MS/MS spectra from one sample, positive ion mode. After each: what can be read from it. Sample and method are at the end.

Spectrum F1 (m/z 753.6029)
{"msms": {"135.117": [12, "C10H15+"], "149.133": [17, "C11H17+"], "163.149": [10, "C12H19+"], "177.165": [13, "C13H21+"], "181.123": [10, "C11H17O2+"], "184.073": 33, "195.139": [15, "C12H19O2+"], "209.153": [11, "C13H21O2+"], "249.184": [15, "C16H25O2+"], "263.201": [13, "C17H27O2+"], "323.274": [22, "C24H35+"], "341.284": [17, "C24H37O+"], "359.294": [100, "C24H39O2+"], "360.297": 20}}
ID: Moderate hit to Lithocholic acid, CC(CCC(=O)O)C1CCC2C3CCC4CC(O)CCC4(C)C3CCC12C; C24H40O3 as [2M+H]+. The formula is firmer than the structure. Compound class: Steroids and steroid derivatives. RT 4.2 min.

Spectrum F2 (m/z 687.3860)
{"msms": {"180.102": 3, "337.176": [27, "C20H26NaO3+"], "338.178": 7, "355.188": [100, "C20H28NaO4+"], "356.190": 30, "357.196": 5}}
ID: Composition C40H56NaO8+; not identified further. RT 2.5 min.

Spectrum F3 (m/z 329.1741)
{"msms": {"129.068": 21, "143.087": [25, "C11H11+"], "155.086": [17, "C12H11+"], "157.102": [18, "C12H13+"], "161.058": 24, "169.101": [14, "C13H13+"], "175.076": [38, "C11H11O2+"], "181.101": [44, "C14H13+"], "195.118": [44, "C15H15+"], "203.105": 23, "213.091": [17, "C14H13O2+"], "227.107": [42, "C15H15O2+"], "237.165": [100, "C18H21+"], "283.169": [66, "C19H23O2+"]}}
ID: Composition C20H25O4+; not identified further. RT 2.5 min.

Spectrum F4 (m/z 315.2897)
{"msms": {"93.070": [51, "C7H9+"], "95.085": [31, "C7H11+"], "97.065": [73, "C6H9O+"], "97.100": [42, "C7H13+"], "107.086": [94, "C8H11+"], "109.101": [47, "C8H13+"], "111.081": [24, "C7H11O+"], "121.101": [42, "C9H13+"], "123.120": 21, "135.117": [100, "C10H15+"], "149.133": [62, "C11H17+"], "167.143": [21, "C11H19O+"], "247.241": [32, "C18H31+"], "265.253": [28, "C18H33O+"]}}
ID: Likely formula C19H38O3 ([M+H]+, ion C19H39O3+). Likely class: Fatty Acyls. RT 5.7 min.

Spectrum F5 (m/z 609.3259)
{"msms": {"148.077": [70, "C9H10NO+"], "150.091": [19, "C9H12NO+"], "166.086": [100, "C9H12NO2+"], "168.103": [64, "C9H14NO2+"], "180.102": [84, "C10H14NO2+"], "273.162": [24, "C16H21N2O2+"], "275.176": [14, "C16H23N2O2+"], "287.139": [16, "C16H19N2O3+"], "291.172": [24, "C16H23N2O3+"], "293.186": [45, "C16H25N2O3+"], "301.154": [24, "C17H21N2O3+"], "319.158": [16, "C21H21NO2+•"], "359.160": [14, "C19H23N2O5+"], "484.244": [16, "C26H34N3O6+"]}}
ID: Likely formula C33H44N4O7 ([M+H]+, ion C33H45N4O7+). RT 2.4 min.

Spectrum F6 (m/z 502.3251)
{"msms": {"86.094": 11, "104.108": [21, "C5H14NO+"], "109.105": 7, "140.069": [11, "C5H11NNaO2+"], "146.980": 11, "250.116": 7, "306.154": 7, "339.289": 13, "443.252": [100, "C21H41NaO6P+"], "444.255": 16, "445.266": [42, "C21H43NaO6P+"], "446.277": 9, "459.243": 22, "460.261": 8}}
ID: Composition C24H50NNaO6P+; not identified further. Likely class: Glycerophospholipids. RT 3.8 min.

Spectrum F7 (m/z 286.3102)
{"msms": {"96.087": 14, "102.972": 9, "110.072": 9, "128.972": 8, "131.088": 9, "157.001": 9, "168.996": 10, "182.099": 14, "183.096": 10, "208.975": 9, "240.095": 10, "266.288": 12, "268.300": [100, "C18H38N+"], "269.302": 20}}
ID: Composition C18H40NO+; not identified further. RT 3.8 min.

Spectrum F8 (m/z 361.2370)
{"msms": {"81.064": 11, "107.049": [9, "C7H7O+"], "109.067": 13, "119.089": 9, "133.100": 8, "137.059": [100, "C8H9O2+"], "138.065": 9, "177.092": [17, "C11H13O2+"], "184.080": 10, "189.002": 9, "241.126": 9, "323.189": 9, "343.172": 13, "344.306": 10}}
ID: Composition C22H33O4+; not identified further. RT 3.4 min.

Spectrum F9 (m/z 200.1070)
{"msms": {"80.047": 4, "91.056": 4, "106.066": [10, "C7H8N+"], "107.072": [17, "C7H9N+•"], "108.044": [29, "C6H6NO+"], "109.053": [100, "C6H7NO+•"], "110.054": 6, "153.068": 4, "168.053": 5, "180.076": 4, "182.097": [6, "C13H12N+"], "183.073": 5, "186.083": 4, "200.108": [21, "precursor"]}}
ID: Likely formula C13H13NO ([M+H]+, ion C13H14NO+). Likely class: Benzene and substituted derivatives. RT 2.8 min.

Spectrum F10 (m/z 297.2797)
{"msms": {"81.070": [22, "C6H9+"], "91.055": [23, "C7H7+"], "93.070": [69, "C7H9+"], "95.085": [54, "C7H11+"], "97.065": [37, "C6H9O+"], "97.102": [37, "C7H13+"], "107.085": [78, "C8H11+"], "109.102": [35, "C8H13+"], "111.080": [47, "C7H11O+"], "121.102": [100, "C9H13+"], "135.117": [78, "C10H15+"], "149.132": [51, "C11H17+"], "163.150": 25, "247.242": [26, "C18H31+"]}}
ID: Composition C19H37O2+; not identified further. RT 5.7 min.

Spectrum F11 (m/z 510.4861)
{"msms": {"95.086": [22, "C7H11+"], "182.185": 9, "224.239": [9, "C15H30N+"], "236.237": [83, "C16H30N+"], "237.240": 19, "252.269": [10, "C17H34N+"], "254.249": [15, "C16H32NO+"], "256.273": 7, "264.271": [100, "C18H34N+"], "265.285": 8, "280.246": 9, "282.279": [22, "C18H36NO+"], "298.182": 9, "494.492": 7}}
ID: ceramide; Cer 32:1;O2; C32H63NO3; [M+H]+. RT 7.9 min.

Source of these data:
Species: Mus musculus
MS platform: impact
Material: feces
Genotype: ApoE knockout
Title: ApoE-Knockout Mice Hypoxia Antibiotics
Keywords: Fecal, Mouse, Hypoxia
